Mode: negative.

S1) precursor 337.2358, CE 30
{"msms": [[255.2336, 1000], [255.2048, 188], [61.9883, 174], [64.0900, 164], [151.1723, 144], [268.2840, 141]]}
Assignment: No confident match or formula. It comes off at 1143 s.

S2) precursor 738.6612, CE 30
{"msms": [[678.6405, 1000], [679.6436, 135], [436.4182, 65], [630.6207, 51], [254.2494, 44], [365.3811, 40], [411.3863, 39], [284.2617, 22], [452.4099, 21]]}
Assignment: Composition C45H88NO6-; not identified further. Class: Sphingolipids. Estimated probability 0.99. It comes off at 1144 s.

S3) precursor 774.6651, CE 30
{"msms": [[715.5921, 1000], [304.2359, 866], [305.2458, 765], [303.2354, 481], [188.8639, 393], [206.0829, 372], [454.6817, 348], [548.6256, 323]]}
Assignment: No confident match or formula. It comes off at 1145 s.

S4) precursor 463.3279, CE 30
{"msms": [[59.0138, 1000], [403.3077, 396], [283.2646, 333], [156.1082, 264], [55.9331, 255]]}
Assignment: Composition C24H47O8-; not identified further. Another ion of the same compound would help confirm this. Estimated probability 0.94. It comes off at 1145 s.

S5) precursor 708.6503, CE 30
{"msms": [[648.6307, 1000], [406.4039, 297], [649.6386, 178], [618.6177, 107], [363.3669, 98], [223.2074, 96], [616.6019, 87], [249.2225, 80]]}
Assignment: Ion C44H86NO5-, likely [M+CH3COO]- of C42H83NO3; structure open. Estimated probability 0.99. It comes off at 1145 s.

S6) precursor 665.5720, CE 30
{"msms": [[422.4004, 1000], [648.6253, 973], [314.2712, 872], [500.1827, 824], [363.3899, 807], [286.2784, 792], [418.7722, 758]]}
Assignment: Not annotated. It comes off at 1146 s.

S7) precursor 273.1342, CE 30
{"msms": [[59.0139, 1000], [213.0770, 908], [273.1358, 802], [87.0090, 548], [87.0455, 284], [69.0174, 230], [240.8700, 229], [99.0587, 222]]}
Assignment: Main product ions: 213.0770 C10H13O5-, 87.0090 C3H3O3-, 59.0139 C2H3O2-. Composition C13H21O6-; not identified further. Estimated probability 0.99. It comes off at 1147 s.

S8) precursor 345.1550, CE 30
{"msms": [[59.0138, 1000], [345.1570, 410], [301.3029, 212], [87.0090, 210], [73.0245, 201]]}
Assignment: Fragment formulas: 87.0090 C3H3O3-, 59.0138 C2H3O2-. Composition C16H25O8-; not identified further. Estimated probability 0.92. It comes off at 1147 s.

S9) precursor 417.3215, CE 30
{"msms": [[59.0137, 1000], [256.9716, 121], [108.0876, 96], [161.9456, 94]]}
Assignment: Composition C23H45O6-; not identified further. Estimated probability 0.91. It comes off at 1148 s.

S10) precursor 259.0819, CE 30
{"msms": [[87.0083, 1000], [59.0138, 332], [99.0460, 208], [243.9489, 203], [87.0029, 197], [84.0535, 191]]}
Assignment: Composition C11H15O7-; not identified further. Estimated probability 0.99. It comes off at 1148 s.

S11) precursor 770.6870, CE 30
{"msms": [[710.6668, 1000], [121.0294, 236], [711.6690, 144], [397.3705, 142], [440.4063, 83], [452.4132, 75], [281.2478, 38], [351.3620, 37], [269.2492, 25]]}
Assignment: Ion C46H92NO7-, likely [M+CH3COO]- of C44H89NO5; structure open. Estimated probability 0.98. It comes off at 1149 s.

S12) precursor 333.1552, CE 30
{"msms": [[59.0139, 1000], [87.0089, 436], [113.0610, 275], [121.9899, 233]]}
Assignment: Composition C15H25O8-; not identified further. Estimated probability 0.91. It comes off at 1149 s.

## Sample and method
Instrument: Thermo Orbitrap ID-X Tribrid
Sample: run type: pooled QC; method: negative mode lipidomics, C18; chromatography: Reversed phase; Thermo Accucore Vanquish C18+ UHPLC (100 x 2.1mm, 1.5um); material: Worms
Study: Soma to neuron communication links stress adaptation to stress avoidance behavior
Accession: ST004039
